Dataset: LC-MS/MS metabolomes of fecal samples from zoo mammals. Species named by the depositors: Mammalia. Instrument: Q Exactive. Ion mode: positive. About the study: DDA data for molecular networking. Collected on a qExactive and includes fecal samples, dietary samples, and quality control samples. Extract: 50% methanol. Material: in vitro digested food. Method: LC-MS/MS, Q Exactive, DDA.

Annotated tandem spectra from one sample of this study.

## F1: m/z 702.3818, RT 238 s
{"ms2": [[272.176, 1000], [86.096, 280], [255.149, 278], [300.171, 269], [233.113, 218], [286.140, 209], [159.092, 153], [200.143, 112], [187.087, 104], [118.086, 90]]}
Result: Main product ions: 300.171 C17H22N3O2+, 286.140 C12H20N3O5+, 272.176 C16H22N3O+, 255.149 C16H19N2O+, 233.113 C9H17N2O5+, 86.096 C5H12N+. The ion is C34H52N7O9+. Class: Polypeptides. Estimated probability 0.98.

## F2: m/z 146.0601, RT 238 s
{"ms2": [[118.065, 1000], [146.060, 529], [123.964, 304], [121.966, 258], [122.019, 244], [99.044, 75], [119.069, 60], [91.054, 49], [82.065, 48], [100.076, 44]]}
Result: Assigned ions: 118.065 C8H8N+, 91.054 C7H7+. The ion is C9H8NO+. Class: Indoles and derivatives. Estimated probability 1.00.

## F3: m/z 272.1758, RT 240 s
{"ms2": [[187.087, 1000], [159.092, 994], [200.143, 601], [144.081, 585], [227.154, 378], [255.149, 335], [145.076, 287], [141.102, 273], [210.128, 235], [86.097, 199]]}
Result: Main product ions: 200.143 C14H18N+, 187.087 C11H11N2O+, 159.092 C10H11N2+. The ion is C16H22N3O+. Estimated probability 0.94. Co-elutes with F1, which gives this ion as a fragment: possibly formed in the source.

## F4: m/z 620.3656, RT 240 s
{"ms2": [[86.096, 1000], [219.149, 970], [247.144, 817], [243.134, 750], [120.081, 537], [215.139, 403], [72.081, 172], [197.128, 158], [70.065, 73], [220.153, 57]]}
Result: Assigned ions: 247.144 C14H19N2O2+, 243.134 C11H19N2O4+, 219.149 C13H19N2O+, 215.139 C10H19N2O3+, 120.081 C8H10N+, 86.096 C5H12N+. Likely formula C31H49N5O8 ([M+H]+, ion C31H50N5O8+). Estimated probability 0.99.
Ranked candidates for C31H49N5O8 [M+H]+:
CCC(C)C(NC(=O)C(CCC(=O)O)NC(=O)C(NC(=O)C(NC(=O)C(N)Cc1ccccc1)C(C)C)C(C)CC)C(=O)O (in silico): 10%
other: 90%

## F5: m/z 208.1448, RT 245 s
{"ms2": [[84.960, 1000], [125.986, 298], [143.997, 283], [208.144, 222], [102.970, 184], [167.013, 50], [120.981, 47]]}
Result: Unassigned.

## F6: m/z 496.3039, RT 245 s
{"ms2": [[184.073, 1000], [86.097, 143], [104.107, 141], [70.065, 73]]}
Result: Assigned ions: 184.073 C5H15NO4P+, 104.107 C5H14NO+, 86.097 C5H12N+, 70.065 C4H8N+. Lipid PC 15:0 (C23H46NO8P, [M+H]+); chains and positions are not fixed. Estimated probability 0.93.

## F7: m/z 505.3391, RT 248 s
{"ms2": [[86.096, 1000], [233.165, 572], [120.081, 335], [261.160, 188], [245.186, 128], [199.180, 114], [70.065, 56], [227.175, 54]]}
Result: Peaks explained: 261.160 C15H21N2O2+, 233.165 C14H21N2O+, 120.081 C8H10N+, 86.096 C5H12N+. The ion is C27H45N4O5+. Class: Polypeptides. Estimated probability 0.99.

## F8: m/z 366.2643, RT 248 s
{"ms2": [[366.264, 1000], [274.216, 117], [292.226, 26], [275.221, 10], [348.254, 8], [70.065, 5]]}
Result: Peaks explained: 348.254 C21H34NO3+, 292.226 C18H30NO2+, 274.216 C18H28NO+. Likely formula C21H35NO4 ([M+H]+, ion C21H36NO4+). Estimated probability 0.78.

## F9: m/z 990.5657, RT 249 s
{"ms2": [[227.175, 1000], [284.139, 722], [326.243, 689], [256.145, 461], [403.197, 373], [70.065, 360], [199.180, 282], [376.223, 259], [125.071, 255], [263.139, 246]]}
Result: Peaks explained: 284.139 C16H18N3O2+, 227.175 C12H23N2O2+. Likely formula C51H75N9O11 ([M+H]+, ion C51H76N9O11+). Class: Polypeptides. Estimated probability 0.90.

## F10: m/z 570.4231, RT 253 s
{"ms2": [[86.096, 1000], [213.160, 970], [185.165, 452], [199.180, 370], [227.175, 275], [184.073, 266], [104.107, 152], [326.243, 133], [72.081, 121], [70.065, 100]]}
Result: Main product ions: 213.160 C11H21N2O2+, 185.165 C10H21N2O+, 86.096 C5H12N+. Likely formula C29H55N5O6 ([M+H]+, ion C29H56N5O6+). Estimated probability 0.98.

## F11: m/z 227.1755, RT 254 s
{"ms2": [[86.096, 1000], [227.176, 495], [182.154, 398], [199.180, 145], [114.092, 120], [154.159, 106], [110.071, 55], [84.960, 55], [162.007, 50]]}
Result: Assigned ions: 199.180 C11H23N2O+, 182.154 C11H20NO+, 114.092 C6H12NO+, 86.096 C5H12N+. The ion is C12H23N2O2+. Estimated probability 1.00. Possibly an in-source product of F10.

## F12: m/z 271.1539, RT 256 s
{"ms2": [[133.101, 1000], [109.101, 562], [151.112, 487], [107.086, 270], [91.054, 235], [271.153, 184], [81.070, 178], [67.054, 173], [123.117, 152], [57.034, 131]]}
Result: Assigned ions: 151.112 C10H15O+, 133.101 C10H13+, 109.101 C8H13+, 107.086 C8H11+. The ion is C14H23O5+. Estimated probability 0.99.

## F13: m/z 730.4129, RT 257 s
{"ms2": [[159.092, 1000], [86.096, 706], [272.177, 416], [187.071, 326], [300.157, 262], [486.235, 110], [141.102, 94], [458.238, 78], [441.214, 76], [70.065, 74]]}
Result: Main product ions: 187.071 C7H11N2O4+, 159.092 C10H11N2+, 86.096 C5H12N+. Likely formula C36H55N7O9 ([M+H]+, ion C36H56N7O9+). Estimated probability 0.98.

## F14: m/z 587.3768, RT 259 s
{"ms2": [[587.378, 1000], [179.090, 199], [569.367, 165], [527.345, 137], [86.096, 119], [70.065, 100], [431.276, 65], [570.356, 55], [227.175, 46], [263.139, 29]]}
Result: Peaks explained: 569.367 C30H50N4NaO5+, 527.345 C29H48N2NaO5+, 227.175 C12H23N2O2+, 179.090 C6H12N4NaO+, 86.096 C5H12N+, 70.065 C4H8N+. Likely formula C30H52N4O6 ([M+Na]+, ion C30H52N4NaO6+). Class: Steroids and steroid derivatives. Estimated probability 0.92.

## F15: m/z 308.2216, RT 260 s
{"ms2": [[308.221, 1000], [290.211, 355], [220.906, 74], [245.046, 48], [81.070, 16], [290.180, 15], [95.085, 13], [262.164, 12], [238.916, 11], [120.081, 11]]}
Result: Main product ions: 290.211 C18H28NO2+, 81.070 C6H9+. The ion is C18H30NO3+. Estimated probability 0.94.
Ranked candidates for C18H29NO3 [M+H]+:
O=C(O)CC1(CN2CC3(CCCCC3)CC2=O)CCCCC1: 10%
1-hydroxy-12-(5-hydroxy-6-methylpyridin-2-yl)dodecan-6-one, Cc1nc(CCCCCCC(=O)CCCCCO)ccc1O: 3%
other: 87%

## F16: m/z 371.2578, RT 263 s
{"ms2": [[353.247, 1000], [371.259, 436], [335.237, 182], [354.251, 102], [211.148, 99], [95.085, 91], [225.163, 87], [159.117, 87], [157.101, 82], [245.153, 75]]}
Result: Fragment formulas: 353.247 C24H33O2+, 335.237 C24H31O+. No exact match. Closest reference: Cygnocholic acid, CC(CCC(=O)O)C1CC(O)C2C3C(O)CC4CC(O)CCC4(C)C3CCC12C ([M+H-2H2O]+ 373.2737), shifted by -2.0157 (-H2). (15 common, 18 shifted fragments) That gives C24H35O3+. The scaffold is a hypothesis.

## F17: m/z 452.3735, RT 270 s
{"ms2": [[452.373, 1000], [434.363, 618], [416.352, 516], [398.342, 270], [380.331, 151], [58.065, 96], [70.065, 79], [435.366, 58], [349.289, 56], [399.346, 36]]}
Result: Assigned ions: 434.363 C27H48NO3+, 416.352 C27H46NO2+, 398.342 C27H44NO+, 380.331 C27H42N+, 70.065 C4H8N+, 58.065 C3H8N+. The ion is C27H50NO4+. Class: Steroids and steroid derivatives. Estimated probability 1.00.

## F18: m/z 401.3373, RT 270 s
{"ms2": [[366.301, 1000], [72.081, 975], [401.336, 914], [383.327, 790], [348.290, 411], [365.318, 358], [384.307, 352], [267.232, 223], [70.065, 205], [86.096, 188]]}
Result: Assigned ions: 366.301 C22H40NO3+, 72.081 C4H10N+. Likely formula C22H44N2O4 ([M+H]+, ion C22H45N2O4+). Estimated probability 0.94.

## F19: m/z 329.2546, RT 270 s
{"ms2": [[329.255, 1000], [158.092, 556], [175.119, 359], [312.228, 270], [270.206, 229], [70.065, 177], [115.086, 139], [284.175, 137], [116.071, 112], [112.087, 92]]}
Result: Assigned ions: 175.119 C6H15N4O2+, 158.092 C6H12N3O2+. [M+H]+, C16H32N4O3, CCCCCCCCCC(=O)NC(CCCN=C(N)N)C(=O)O, C10:0 N-Acyl Arginine [level 2]

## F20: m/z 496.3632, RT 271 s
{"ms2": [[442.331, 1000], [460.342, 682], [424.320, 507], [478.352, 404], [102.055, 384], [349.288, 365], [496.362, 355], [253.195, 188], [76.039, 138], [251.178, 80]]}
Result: Fragments: 460.342 C28H46NO4+, 442.331 C28H44NO3+. Likely formula C28H49NO6 ([M+H]+, ion C28H50NO6+). Class: Steroids and steroid derivatives. Estimated probability 0.90.

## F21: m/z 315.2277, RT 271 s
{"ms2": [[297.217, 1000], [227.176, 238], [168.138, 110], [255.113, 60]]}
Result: Likely formula C16H30N2O4 ([M+H]+, ion C16H31N2O4+). Estimated probability 0.72.

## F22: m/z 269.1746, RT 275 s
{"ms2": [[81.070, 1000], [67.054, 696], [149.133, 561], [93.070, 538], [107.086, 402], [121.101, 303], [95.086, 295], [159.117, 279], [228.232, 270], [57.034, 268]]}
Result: The ion is C15H25O4+. Estimated probability 1.00.

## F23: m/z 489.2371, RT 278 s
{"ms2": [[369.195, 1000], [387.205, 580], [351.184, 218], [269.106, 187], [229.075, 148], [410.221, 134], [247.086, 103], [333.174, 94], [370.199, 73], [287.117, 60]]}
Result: No annotation.

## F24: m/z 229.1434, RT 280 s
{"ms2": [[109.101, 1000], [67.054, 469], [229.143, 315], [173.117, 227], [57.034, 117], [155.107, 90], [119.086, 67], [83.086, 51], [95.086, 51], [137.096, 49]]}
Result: Main product ions: 173.117 C9H17O3+, 109.101 C8H13+, 67.054 C5H7+, 57.034 C3H5O+. Likely formula C12H20O4 ([M+H]+, ion C12H21O4+). Estimated probability 0.96.

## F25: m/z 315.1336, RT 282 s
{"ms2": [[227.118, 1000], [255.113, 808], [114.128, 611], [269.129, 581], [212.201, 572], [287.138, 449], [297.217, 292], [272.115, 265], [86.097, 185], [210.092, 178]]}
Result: Peaks explained: 255.113 C15H15N2O2+, 227.118 C14H15N2O+. Likely formula C17H18N2O4 ([M+H]+, ion C17H19N2O4+). Estimated probability 0.83.
Ranked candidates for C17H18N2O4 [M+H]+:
C=CC1=C(C)C(=Cc2[nH]c(C=O)c(CCC(=O)O)c2C)NC1=O: 13%
C=CC1=C(C)C(=O)NC1=Cc1[nH]c(C=O)c(CCC(=O)O)c1C: 10%
other: 77%

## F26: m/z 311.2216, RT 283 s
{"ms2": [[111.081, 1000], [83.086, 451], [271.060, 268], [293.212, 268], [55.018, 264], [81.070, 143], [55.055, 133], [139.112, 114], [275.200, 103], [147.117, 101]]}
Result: Assigned ions: 111.081 C7H11O+, 83.086 C6H11+. The ion is C18H31O4+. Estimated probability 0.99.

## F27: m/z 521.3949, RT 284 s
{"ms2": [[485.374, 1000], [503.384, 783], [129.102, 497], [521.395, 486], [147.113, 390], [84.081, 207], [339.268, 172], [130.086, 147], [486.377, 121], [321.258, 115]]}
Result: Neutral losses: H2O (water) to 503.384, H4O2 (two waters) to 485.374. [M+H]+, C30H52N2O5, CC12CCC(O)CC1CCC1C2CC(O)C2(C)C(C(C)CCC(=O)NC(CCCCN)C(=O)O)CCC12, Lys-DCA [level 2] Ambiguous: Lys-CDCA (CC(CCC(=O)NC(CCCCN)C(=O)O)C1CCC2C3C(O)CC4CC(O)CCC4(C)C3CCC12C) fits too.

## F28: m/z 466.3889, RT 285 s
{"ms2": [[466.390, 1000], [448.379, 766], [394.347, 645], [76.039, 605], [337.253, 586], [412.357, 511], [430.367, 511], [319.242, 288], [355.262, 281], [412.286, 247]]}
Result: Likely formula C28H51NO4 ([M+H]+, ion C28H52NO4+). Estimated probability 0.72.

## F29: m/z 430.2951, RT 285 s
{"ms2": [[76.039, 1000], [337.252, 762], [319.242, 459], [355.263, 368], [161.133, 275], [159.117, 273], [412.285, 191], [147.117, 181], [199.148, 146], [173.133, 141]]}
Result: Assigned ions: 337.252 C24H33O+, 319.242 C24H31+, 76.039 C2H6NO2+. The ion is C26H40NO4+. Class: Steroids and steroid derivatives. Estimated probability 1.00.

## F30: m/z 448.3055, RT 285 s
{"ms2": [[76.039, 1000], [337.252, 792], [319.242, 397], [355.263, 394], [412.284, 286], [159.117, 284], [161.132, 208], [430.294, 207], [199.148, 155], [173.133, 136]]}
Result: Peaks explained: 355.263 C24H35O2+, 337.252 C24H33O+, 319.242 C24H31+, 76.039 C2H6NO2+. Likely formula C26H41NO5 ([M+H]+, ion C26H42NO5+). Estimated probability 0.96.
Ranked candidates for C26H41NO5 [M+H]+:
7-oxo-glycolithocholate, CC(CCC(=O)NCC(=O)O)C1CCC2C3C(=O)CC4CC(O)CCC4(C)C3CCC12C: 18%
CC(CCC(=O)NCC(=O)O)C1CCC2C3CC(=O)C4CC(O)CCC4(C)C3CCC12C (in silico): 3%
other: 79%
